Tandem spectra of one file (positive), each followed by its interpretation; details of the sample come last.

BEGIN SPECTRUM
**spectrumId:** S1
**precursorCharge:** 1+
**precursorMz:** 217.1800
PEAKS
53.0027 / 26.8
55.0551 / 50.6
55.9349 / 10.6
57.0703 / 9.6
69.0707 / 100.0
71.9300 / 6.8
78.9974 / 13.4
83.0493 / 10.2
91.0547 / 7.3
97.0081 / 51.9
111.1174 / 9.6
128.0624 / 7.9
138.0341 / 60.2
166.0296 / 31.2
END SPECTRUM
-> Ion C12H25O3+, likely [M+H]+ of C12H24O3; structure open. Estimated probability 0.94. Elutes at 697 s.
Possible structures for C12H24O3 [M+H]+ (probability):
- CC(C)C(=O)OCC(C)(C)C(O)C(C)C (0.07)
- (1-hydroxy-2,2,4-trimethylpentan-3-yl) 2-methylpropanoate, CC(C)C(=O)OC(C(C)C)C(C)(C)CO (0.04)
- other (0.89)
Annotated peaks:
- 53.0027 C3HO+
- 55.0551 C4H7+
- 57.0703 C4H9+
- 69.0707 C5H9+
- 83.0493 C5H7O+
- 91.0547 C7H7+
- 111.1174 C8H15+

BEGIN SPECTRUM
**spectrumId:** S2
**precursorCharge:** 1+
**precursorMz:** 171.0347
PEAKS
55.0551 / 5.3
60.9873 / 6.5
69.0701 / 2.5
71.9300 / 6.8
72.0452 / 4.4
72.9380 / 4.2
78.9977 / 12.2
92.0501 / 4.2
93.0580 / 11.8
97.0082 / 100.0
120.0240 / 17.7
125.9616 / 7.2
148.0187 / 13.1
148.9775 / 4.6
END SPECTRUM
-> No annotation. Elutes at 703 s.

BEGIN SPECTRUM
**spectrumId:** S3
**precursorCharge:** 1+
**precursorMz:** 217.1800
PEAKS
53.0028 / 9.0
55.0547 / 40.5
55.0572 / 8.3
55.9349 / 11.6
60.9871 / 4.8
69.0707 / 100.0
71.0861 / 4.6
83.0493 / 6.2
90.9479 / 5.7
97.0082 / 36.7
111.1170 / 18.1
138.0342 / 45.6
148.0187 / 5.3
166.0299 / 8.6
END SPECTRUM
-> Ion C12H25O3+, likely [M+H]+ of C12H24O3; structure open. Estimated probability 0.95. Elutes at 708 s.
Possible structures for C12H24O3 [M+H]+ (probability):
- CC(C)C(=O)OCC(C)(C)C(O)C(C)C (0.07)
- (1-hydroxy-2,2,4-trimethylpentan-3-yl) 2-methylpropanoate, CC(C)C(=O)OC(C(C)C)C(C)(C)CO (0.04)
- other (0.89)
Annotated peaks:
- 53.0028 C3HO+
- 55.0547 C4H7+
- 69.0707 C5H9+
- 71.0861 C5H11+
- 83.0493 C5H7O+
- 111.1170 C8H15+

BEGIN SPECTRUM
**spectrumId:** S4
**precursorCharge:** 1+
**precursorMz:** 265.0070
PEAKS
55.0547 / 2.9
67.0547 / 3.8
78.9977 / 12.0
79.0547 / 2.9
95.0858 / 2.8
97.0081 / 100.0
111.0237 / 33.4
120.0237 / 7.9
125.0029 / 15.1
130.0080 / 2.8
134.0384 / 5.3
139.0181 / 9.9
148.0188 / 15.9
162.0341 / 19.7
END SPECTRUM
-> Not annotated. Elutes at 712 s.

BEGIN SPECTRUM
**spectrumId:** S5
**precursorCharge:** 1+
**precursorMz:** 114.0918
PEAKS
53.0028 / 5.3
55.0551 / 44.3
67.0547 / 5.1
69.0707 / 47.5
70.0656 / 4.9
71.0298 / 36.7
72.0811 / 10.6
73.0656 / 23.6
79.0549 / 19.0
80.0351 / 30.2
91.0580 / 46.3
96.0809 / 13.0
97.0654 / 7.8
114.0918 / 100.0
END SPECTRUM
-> Ion formula C6H12NO+; adduct and structure open. Estimated probability 0.99. Elutes at 712 s.
Annotated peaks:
- 53.0028 C3HO+ (C3H11N lost)
- 55.0551 C4H7+ (C2H5NO lost)
- 67.0547 C5H7+ (CH5NO lost)
- 69.0707 C5H9+ (CH3NO lost)
- 70.0656 C4H8N+ (C2H4O lost)
- 72.0811 C4H10N+ (C2H2O lost)
- 73.0656 C4H9O+ (C2H3N lost)
- 79.0549 C6H7+ (H2O + NH3 lost)
- 96.0809 C6H10N+ (H2O lost)
- 97.0654 C6H9O+ (NH3 lost)
- 114.0918 C6H12NO+ (precursor)

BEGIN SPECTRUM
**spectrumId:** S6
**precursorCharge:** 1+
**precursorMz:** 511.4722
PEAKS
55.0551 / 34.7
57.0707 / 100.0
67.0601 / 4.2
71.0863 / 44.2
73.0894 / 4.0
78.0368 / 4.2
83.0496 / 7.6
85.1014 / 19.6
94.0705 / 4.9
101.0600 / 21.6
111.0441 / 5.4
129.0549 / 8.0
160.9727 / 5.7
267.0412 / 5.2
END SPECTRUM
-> Ion formula C32H63O4+; adduct and structure open. Estimated probability 0.98. Elutes at 715 s.
Annotated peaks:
- 55.0551 C4H7+
- 57.0707 C4H9+
- 71.0863 C5H11+
- 83.0496 C5H7O+
- 85.1014 C6H13+
- 101.0600 C5H9O2+
- 111.0441 C6H7O2+
- 129.0549 C6H9O3+

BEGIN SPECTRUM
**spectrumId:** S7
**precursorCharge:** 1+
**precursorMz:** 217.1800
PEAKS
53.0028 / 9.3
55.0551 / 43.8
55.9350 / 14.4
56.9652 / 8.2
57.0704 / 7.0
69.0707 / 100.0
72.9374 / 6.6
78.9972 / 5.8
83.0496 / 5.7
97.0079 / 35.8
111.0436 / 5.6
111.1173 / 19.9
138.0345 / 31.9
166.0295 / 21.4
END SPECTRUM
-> Ion C12H25O3+, likely [M+H]+ of C12H24O3; structure open. Estimated probability 0.95. Elutes at 719 s.
Possible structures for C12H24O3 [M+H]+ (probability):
- CC(C)C(=O)OCC(C)(C)C(O)C(C)C (0.07)
- (1-hydroxy-2,2,4-trimethylpentan-3-yl) 2-methylpropanoate, CC(C)C(=O)OC(C(C)C)C(C)(C)CO (0.04)
- other (0.89)
Annotated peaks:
- 53.0028 C3HO+
- 55.0551 C4H7+
- 57.0704 C4H9+
- 69.0707 C5H9+
- 83.0496 C5H7O+
- 111.1173 C8H15+

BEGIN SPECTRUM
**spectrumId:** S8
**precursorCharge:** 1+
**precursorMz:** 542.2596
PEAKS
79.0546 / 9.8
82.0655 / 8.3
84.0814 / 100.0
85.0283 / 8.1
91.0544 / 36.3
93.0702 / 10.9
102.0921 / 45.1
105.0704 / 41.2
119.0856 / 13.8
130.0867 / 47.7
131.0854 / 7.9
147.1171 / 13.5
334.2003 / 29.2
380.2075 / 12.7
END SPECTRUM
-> Ion formula C26H40NO11+; adduct and structure open. Estimated probability 0.93. Elutes at 721 s.
Annotated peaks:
- 79.0546 C6H7+
- 82.0655 C5H8N+
- 84.0814 C5H10N+
- 85.0283 C4H5O2+
- 91.0544 C7H7+
- 93.0702 C7H9+
- 102.0921 C5H12NO+
- 105.0704 C8H9+
- 119.0856 C9H11+
- 130.0867 C6H12NO2+
- 131.0854 C10H11+
- 147.1171 C11H15+
- 380.2075 C20H30NO6+

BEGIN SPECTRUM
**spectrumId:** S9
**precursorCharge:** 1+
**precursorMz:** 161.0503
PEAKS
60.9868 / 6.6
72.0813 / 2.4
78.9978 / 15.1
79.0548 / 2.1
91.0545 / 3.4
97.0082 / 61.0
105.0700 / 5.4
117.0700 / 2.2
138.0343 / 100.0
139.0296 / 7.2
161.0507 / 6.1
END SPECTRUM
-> No annotation. Elutes at 722 s.

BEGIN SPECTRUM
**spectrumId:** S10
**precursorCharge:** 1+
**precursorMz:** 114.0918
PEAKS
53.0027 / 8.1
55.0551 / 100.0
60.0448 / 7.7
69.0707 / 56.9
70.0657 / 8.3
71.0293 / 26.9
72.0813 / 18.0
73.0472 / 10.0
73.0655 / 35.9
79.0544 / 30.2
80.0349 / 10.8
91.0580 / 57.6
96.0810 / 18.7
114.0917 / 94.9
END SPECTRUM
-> Ion formula C6H12NO+; adduct and structure open. Estimated probability 0.99. Elutes at 723 s.
Annotated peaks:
- 53.0027 C3HO+ (C3H11N lost)
- 55.0551 C4H7+ (C2H5NO lost)
- 60.0448 C2H6NO+ (C4H6 lost)
- 69.0707 C5H9+ (CH3NO lost)
- 70.0657 C4H8N+ (C2H4O lost)
- 72.0813 C4H10N+ (C2H2O lost)
- 73.0655 C4H9O+ (C2H3N lost)
- 79.0544 C6H7+ (H2O + NH3 lost)
- 96.0810 C6H10N+ (H2O lost)
- 114.0917 C6H12NO+ (precursor)

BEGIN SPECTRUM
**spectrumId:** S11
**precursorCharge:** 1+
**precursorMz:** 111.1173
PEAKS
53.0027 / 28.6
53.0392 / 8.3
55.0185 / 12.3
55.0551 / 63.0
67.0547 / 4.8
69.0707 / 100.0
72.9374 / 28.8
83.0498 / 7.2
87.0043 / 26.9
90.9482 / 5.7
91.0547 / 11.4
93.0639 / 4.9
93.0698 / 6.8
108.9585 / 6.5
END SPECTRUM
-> Ion formula C8H15+; adduct and structure open. Estimated probability 0.98. Elutes at 727 s.
Possible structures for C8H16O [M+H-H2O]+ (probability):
- Octanal, CCCCCCCC=O (0.07)
- 2-Octanone, CCCCCCC(C)=O (0.05)
- 1-Octen-3-ol, C=CC(O)CCCCC (0.04)
- other (0.84)
Annotated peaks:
- 53.0392 C4H5+ (C4H10 lost)
- 55.0551 C4H7+ (C4H8 lost)
- 67.0547 C5H7+ (C3H8 lost)
- 69.0707 C5H9+ (C3H6 lost)

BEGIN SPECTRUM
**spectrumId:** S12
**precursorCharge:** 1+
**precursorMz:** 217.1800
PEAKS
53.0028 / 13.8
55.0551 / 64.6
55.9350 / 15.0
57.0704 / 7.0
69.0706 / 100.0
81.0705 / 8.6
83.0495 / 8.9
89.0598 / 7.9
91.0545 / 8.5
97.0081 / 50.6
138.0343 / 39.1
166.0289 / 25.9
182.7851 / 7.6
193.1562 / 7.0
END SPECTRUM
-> Ion C12H25O3+, likely [M+H]+ of C12H24O3; structure open. Estimated probability 0.95. Elutes at 729 s.
Possible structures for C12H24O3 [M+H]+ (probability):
- CC(C)C(=O)OCC(C)(C)C(O)C(C)C (0.07)
- (1-hydroxy-2,2,4-trimethylpentan-3-yl) 2-methylpropanoate, CC(C)C(=O)OC(C(C)C)C(C)(C)CO (0.04)
- other (0.89)
Annotated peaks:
- 53.0028 C3HO+
- 55.0551 C4H7+
- 57.0704 C4H9+
- 69.0706 C5H9+
- 81.0705 C6H9+
- 83.0495 C5H7O+
- 91.0545 C7H7+

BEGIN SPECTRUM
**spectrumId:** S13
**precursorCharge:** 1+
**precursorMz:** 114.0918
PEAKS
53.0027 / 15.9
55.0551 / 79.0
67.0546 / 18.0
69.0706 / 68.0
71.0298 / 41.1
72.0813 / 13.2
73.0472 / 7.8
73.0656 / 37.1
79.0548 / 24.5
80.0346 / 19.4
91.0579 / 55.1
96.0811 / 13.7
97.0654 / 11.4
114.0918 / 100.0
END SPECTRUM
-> Ion formula C6H12NO+; adduct and structure open. Estimated probability 0.99. Elutes at 733 s.
Annotated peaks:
- 53.0027 C3HO+ (C3H11N lost)
- 55.0551 C4H7+ (C2H5NO lost)
- 67.0546 C5H7+ (CH5NO lost)
- 69.0706 C5H9+ (CH3NO lost)
- 72.0813 C4H10N+ (C2H2O lost)
- 73.0656 C4H9O+ (C2H3N lost)
- 79.0548 C6H7+ (H2O + NH3 lost)
- 96.0811 C6H10N+ (H2O lost)
- 97.0654 C6H9O+ (NH3 lost)
- 114.0918 C6H12NO+ (precursor)

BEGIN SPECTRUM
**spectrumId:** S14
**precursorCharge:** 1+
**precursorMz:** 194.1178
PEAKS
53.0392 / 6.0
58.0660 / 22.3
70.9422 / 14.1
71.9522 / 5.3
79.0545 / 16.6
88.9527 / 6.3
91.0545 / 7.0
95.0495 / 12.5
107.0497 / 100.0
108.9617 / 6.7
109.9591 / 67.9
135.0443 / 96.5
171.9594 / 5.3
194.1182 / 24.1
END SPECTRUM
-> Ion C11H16NO2+, likely [M+H]+ of C11H15NO2; structure open. Estimated probability 0.96. Elutes at 748 s.
Annotated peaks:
- 53.0392 C4H5+
- 58.0660 C3H8N+
- 79.0545 C6H7+
- 91.0545 C7H7+
- 95.0495 C6H7O+ (C5H9NO lost)
- 107.0497 C7H7O+ (C4H9NO lost)
- 135.0443 C8H7O2+ (C3H9N lost)
- 194.1182 C11H16NO2+ (precursor)

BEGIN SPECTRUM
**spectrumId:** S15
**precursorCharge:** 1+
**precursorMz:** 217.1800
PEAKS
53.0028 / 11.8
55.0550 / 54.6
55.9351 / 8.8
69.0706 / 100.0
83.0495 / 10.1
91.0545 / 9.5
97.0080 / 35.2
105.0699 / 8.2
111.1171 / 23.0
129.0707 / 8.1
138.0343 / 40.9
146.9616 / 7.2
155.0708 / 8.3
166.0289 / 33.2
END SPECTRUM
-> Ion C12H25O3+, likely [M+H]+ of C12H24O3; structure open. Estimated probability 0.94. Elutes at 751 s.
Possible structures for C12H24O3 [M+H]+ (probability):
- CC(C)C(=O)OCC(C)(C)C(O)C(C)C (0.07)
- (1-hydroxy-2,2,4-trimethylpentan-3-yl) 2-methylpropanoate, CC(C)C(=O)OC(C(C)C)C(C)(C)CO (0.04)
- other (0.89)
Annotated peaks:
- 53.0028 C3HO+
- 55.0550 C4H7+
- 69.0706 C5H9+
- 83.0495 C5H7O+
- 91.0545 C7H7+
- 105.0699 C8H9+
- 111.1171 C8H15+

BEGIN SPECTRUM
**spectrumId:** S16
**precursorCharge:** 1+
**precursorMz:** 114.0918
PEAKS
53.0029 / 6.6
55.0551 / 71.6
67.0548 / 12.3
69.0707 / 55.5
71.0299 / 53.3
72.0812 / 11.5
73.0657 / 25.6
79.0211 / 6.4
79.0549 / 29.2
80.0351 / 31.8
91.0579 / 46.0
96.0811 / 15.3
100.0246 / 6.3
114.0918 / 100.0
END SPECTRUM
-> Ion formula C6H12NO+; adduct and structure open. Estimated probability 0.99. Elutes at 755 s.
Annotated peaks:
- 53.0029 C3HO+ (C3H11N lost)
- 55.0551 C4H7+ (C2H5NO lost)
- 67.0548 C5H7+ (CH5NO lost)
- 69.0707 C5H9+ (CH3NO lost)
- 72.0812 C4H10N+ (C2H2O lost)
- 73.0657 C4H9O+ (C2H3N lost)
- 79.0549 C6H7+ (H2O + NH3 lost)
- 96.0811 C6H10N+ (H2O lost)
- 114.0918 C6H12NO+ (precursor)

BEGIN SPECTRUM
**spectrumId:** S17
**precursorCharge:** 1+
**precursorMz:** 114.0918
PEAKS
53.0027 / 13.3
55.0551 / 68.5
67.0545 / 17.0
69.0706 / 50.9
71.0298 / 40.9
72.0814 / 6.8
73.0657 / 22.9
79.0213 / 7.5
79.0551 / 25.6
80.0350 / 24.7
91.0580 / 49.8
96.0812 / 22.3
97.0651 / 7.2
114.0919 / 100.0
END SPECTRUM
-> Ion formula C6H12NO+; adduct and structure open. Estimated probability 0.99. Elutes at 765 s.
Annotated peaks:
- 53.0027 C3HO+ (C3H11N lost)
- 55.0551 C4H7+ (C2H5NO lost)
- 67.0545 C5H7+ (CH5NO lost)
- 69.0706 C5H9+ (CH3NO lost)
- 72.0814 C4H10N+ (C2H2O lost)
- 73.0657 C4H9O+ (C2H3N lost)
- 79.0551 C6H7+ (H2O + NH3 lost)
- 96.0812 C6H10N+ (H2O lost)
- 97.0651 C6H9O+ (NH3 lost)
- 114.0919 C6H12NO+ (precursor)

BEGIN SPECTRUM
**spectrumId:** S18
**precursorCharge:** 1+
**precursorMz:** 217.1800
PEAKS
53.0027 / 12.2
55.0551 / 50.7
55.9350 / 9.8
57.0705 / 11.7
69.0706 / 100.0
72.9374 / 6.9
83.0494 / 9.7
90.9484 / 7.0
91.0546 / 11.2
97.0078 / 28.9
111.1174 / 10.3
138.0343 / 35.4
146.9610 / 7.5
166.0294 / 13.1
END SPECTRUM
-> Ion C12H25O3+, likely [M+H]+ of C12H24O3; structure open. Estimated probability 0.94. Elutes at 772 s.
Possible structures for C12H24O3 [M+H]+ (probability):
- CC(C)C(=O)OCC(C)(C)C(O)C(C)C (0.07)
- (1-hydroxy-2,2,4-trimethylpentan-3-yl) 2-methylpropanoate, CC(C)C(=O)OC(C(C)C)C(C)(C)CO (0.04)
- other (0.89)
Annotated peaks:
- 53.0027 C3HO+
- 55.0551 C4H7+
- 57.0705 C4H9+
- 69.0706 C5H9+
- 83.0494 C5H7O+
- 91.0546 C7H7+
- 111.1174 C8H15+

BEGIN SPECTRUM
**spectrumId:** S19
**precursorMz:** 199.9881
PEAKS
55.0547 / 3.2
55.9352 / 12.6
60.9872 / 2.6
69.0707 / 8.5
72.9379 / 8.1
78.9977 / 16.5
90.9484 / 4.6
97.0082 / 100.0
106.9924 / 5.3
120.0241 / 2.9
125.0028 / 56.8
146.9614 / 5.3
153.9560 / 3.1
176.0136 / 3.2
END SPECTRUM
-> No annotation. Elutes at 779 s.

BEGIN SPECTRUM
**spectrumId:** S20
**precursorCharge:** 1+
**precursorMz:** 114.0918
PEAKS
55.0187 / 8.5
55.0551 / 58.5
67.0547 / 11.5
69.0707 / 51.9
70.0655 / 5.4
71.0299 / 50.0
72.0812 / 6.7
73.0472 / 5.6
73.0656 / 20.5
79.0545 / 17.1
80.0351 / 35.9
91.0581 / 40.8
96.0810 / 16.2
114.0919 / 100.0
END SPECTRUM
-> Ion formula C6H12NO+; adduct and structure open. Estimated probability 0.99. Elutes at 786 s.
Annotated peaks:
- 55.0187 C3H3O+ (C3H9N lost)
- 55.0551 C4H7+ (C2H5NO lost)
- 67.0547 C5H7+ (CH5NO lost)
- 69.0707 C5H9+ (CH3NO lost)
- 70.0655 C4H8N+ (C2H4O lost)
- 72.0812 C4H10N+ (C2H2O lost)
- 73.0656 C4H9O+ (C2H3N lost)
- 79.0545 C6H7+ (H2O + NH3 lost)
- 96.0810 C6H10N+ (H2O lost)
- 114.0919 C6H12NO+ (precursor)

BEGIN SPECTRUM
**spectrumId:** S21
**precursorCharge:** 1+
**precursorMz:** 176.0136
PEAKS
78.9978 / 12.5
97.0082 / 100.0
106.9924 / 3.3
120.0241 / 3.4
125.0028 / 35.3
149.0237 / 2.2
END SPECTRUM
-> Not annotated. Elutes at 793 s.

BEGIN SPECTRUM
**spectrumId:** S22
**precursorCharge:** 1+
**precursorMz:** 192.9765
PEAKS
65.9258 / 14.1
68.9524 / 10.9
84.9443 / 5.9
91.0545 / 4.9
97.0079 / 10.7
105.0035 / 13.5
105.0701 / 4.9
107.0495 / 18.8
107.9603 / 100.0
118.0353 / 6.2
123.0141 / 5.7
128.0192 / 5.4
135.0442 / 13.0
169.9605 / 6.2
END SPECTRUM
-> No confident match or formula. Elutes at 795 s.

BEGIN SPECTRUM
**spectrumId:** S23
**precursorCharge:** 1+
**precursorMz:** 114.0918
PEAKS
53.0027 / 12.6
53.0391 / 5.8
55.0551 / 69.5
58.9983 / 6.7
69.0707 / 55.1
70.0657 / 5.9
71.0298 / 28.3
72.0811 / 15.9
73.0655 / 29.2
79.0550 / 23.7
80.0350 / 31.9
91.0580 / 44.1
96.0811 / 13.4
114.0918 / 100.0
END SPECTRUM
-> Ion formula C6H12NO+; adduct and structure open. Estimated probability 0.99. Elutes at 797 s.
Annotated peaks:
- 53.0027 C3HO+ (C3H11N lost)
- 53.0391 C4H5+ (C2H7NO lost)
- 55.0551 C4H7+ (C2H5NO lost)
- 69.0707 C5H9+ (CH3NO lost)
- 70.0657 C4H8N+ (C2H4O lost)
- 72.0811 C4H10N+ (C2H2O lost)
- 73.0655 C4H9O+ (C2H3N lost)
- 79.0550 C6H7+ (H2O + NH3 lost)
- 96.0811 C6H10N+ (H2O lost)
- 114.0918 C6H12NO+ (precursor)

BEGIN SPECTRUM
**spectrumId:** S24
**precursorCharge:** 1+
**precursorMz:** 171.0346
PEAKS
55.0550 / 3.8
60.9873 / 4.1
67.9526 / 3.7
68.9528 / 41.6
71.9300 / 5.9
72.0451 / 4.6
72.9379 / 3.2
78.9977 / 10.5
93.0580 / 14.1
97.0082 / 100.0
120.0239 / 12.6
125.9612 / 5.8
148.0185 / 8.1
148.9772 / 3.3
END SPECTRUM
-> Not annotated. Elutes at 799 s.

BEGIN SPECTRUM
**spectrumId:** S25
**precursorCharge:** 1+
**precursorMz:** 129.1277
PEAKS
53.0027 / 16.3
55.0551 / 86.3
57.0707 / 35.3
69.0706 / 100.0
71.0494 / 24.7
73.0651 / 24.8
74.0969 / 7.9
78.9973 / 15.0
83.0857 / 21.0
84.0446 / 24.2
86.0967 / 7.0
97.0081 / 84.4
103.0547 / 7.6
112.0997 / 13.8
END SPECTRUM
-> Ion C8H17O+, likely [M+H]+ of C8H16O; structure open. Class: Organooxygen compounds. Estimated probability 0.96. Elutes at 806 s.
Possible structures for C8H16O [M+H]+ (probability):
- CC(C)=CCCC(C)O (0.15)
- 2-Ethylhexanal, CCCCC(C=O)CC (0.11)
- 1-Octen-3-ol, C=CC(O)CCCCC (0.11)
- 3,5-dimethylhex-1-en-3-ol, C=CC(C)(O)CC(C)C (0.05)
- other (0.58)
Annotated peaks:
- 55.0551 C4H7+ (C4H10O lost)
- 57.0707 C4H9+ (C4H8O lost)
- 69.0706 C5H9+ (C3H8O lost)
- 71.0494 C4H7O+ (C4H10 lost)
- 73.0651 C4H9O+ (C4H8 lost)
- 83.0857 C6H11+ (C2H6O lost)

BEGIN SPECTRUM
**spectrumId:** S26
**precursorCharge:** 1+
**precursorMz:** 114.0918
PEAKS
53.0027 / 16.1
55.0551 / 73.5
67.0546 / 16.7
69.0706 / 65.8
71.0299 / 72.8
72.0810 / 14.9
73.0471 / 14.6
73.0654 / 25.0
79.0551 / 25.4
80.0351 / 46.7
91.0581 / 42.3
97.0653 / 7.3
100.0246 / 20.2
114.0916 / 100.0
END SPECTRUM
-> Ion formula C6H12NO+; adduct and structure open. Estimated probability 0.99. Elutes at 819 s.
Annotated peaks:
- 53.0027 C3HO+ (C3H11N lost)
- 55.0551 C4H7+ (C2H5NO lost)
- 67.0546 C5H7+ (CH5NO lost)
- 69.0706 C5H9+ (CH3NO lost)
- 72.0810 C4H10N+ (C2H2O lost)
- 73.0654 C4H9O+ (C2H3N lost)
- 79.0551 C6H7+ (H2O + NH3 lost)
- 97.0653 C6H9O+ (NH3 lost)
- 114.0916 C6H12NO+ (precursor)

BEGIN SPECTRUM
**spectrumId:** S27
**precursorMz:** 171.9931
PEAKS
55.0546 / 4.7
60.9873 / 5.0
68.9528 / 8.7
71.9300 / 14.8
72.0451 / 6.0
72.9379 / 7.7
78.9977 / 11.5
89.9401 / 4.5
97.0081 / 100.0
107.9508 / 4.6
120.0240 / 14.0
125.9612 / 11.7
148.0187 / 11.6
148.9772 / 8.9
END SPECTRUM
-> Unknown. Elutes at 829 s.

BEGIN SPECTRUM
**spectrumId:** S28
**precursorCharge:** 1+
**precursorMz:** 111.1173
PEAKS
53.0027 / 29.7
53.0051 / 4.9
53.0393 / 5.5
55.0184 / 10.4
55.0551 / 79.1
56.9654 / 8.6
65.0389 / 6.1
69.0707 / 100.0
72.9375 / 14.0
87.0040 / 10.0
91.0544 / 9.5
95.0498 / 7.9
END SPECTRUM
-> Ion formula C8H15+; adduct and structure open. Estimated probability 0.98. Elutes at 832 s.
Possible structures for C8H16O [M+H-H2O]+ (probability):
- Octanal, CCCCCCCC=O (0.14)
- 2-Octanone, CCCCCCC(C)=O (0.05)
- 1-Octen-3-ol, C=CC(O)CCCCC (0.04)
- other (0.77)
Annotated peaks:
- 53.0393 C4H5+ (C4H10 lost)
- 55.0551 C4H7+ (C4H8 lost)
- 69.0707 C5H9+ (C3H6 lost)

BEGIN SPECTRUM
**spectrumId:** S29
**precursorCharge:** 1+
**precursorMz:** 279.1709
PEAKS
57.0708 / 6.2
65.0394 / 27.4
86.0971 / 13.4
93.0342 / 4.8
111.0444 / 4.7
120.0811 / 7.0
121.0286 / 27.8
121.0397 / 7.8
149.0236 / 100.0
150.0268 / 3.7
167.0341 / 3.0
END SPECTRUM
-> Ion C15H23N2O3+, likely [M+H]+ of C15H22N2O3; structure open. Estimated probability 0.95. Elutes at 833 s.
Possible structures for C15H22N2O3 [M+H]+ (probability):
- H-Leu-Phe-OH, CC(C)CC(N)C(=O)NC(Cc1ccccc1)C(=O)O (0.05)
- H-Phe-Leu-OH, CC(C)CC(NC(=O)C(N)Cc1ccccc1)C(=O)O (0.05)
- other (0.90)
Annotated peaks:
- 57.0708 C4H9+
- 65.0394 C5H5+
- 86.0971 C5H12N+
- 93.0342 C6H5O+
- 111.0444 C6H7O2+
- 120.0811 C8H10N+
- 121.0286 C7H5O2+
- 121.0397 C6H5N2O+
- 149.0236 C8H5O3+

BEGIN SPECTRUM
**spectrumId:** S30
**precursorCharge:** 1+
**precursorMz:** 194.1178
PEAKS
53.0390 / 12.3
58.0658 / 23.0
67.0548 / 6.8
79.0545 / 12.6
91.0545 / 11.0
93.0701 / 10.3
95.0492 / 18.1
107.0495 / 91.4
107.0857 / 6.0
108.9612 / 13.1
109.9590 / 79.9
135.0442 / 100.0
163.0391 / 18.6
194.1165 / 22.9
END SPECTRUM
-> Ion C11H16NO2+, likely [M+H]+ of C11H15NO2; structure open. Estimated probability 0.92. Elutes at 834 s.
Annotated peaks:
- 53.0390 C4H5+
- 58.0658 C3H8N+
- 67.0548 C5H7+
- 79.0545 C6H7+
- 91.0545 C7H7+
- 93.0701 C7H9+
- 95.0492 C6H7O+ (C5H9NO lost)
- 107.0495 C7H7O+ (C4H9NO lost)
- 107.0857 C8H11+ (C3H5NO2 lost)
- 135.0442 C8H7O2+ (C3H9N lost)
- 194.1165 C11H16NO2+ (precursor)

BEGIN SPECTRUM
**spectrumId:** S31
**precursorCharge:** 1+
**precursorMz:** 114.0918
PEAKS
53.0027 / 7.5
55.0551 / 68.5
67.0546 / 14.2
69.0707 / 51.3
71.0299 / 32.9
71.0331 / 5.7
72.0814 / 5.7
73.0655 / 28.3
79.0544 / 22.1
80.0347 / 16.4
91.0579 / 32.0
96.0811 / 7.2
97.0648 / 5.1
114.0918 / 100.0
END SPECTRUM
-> Ion formula C6H12NO+; adduct and structure open. Estimated probability 0.99. Elutes at 840 s.
Annotated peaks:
- 53.0027 C3HO+ (C3H11N lost)
- 55.0551 C4H7+ (C2H5NO lost)
- 67.0546 C5H7+ (CH5NO lost)
- 69.0707 C5H9+ (CH3NO lost)
- 72.0814 C4H10N+ (C2H2O lost)
- 73.0655 C4H9O+ (C2H3N lost)
- 79.0544 C6H7+ (H2O + NH3 lost)
- 96.0811 C6H10N+ (H2O lost)
- 97.0648 C6H9O+ (NH3 lost)
- 114.0918 C6H12NO+ (precursor)

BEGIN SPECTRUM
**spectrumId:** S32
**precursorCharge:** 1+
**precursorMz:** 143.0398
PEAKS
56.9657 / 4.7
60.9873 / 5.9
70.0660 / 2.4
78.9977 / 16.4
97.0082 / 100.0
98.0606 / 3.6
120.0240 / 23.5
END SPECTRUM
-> No annotation. Elutes at 854 s.

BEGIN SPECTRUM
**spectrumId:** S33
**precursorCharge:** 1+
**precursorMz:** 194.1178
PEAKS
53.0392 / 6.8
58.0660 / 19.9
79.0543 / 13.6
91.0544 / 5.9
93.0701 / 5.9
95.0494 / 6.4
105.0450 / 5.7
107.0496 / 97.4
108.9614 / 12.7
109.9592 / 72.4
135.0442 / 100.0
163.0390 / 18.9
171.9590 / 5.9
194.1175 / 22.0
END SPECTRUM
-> Ion C11H16NO2+, likely [M+H]+ of C11H15NO2; structure open. Estimated probability 0.94. Elutes at 856 s.
Annotated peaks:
- 53.0392 C4H5+
- 58.0660 C3H8N+
- 79.0543 C6H7+
- 91.0544 C7H7+
- 93.0701 C7H9+
- 95.0494 C6H7O+ (C5H9NO lost)
- 107.0496 C7H7O+ (C4H9NO lost)
- 135.0442 C8H7O2+ (C3H9N lost)
- 194.1175 C11H16NO2+ (precursor)

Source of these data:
Mass spectrometer: Thermo-Fisher Q-Orbitrap MS/MS
Preparation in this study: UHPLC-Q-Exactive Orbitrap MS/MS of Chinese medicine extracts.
Study: B metadata-massive datasets upload-2021-11-1
MassIVE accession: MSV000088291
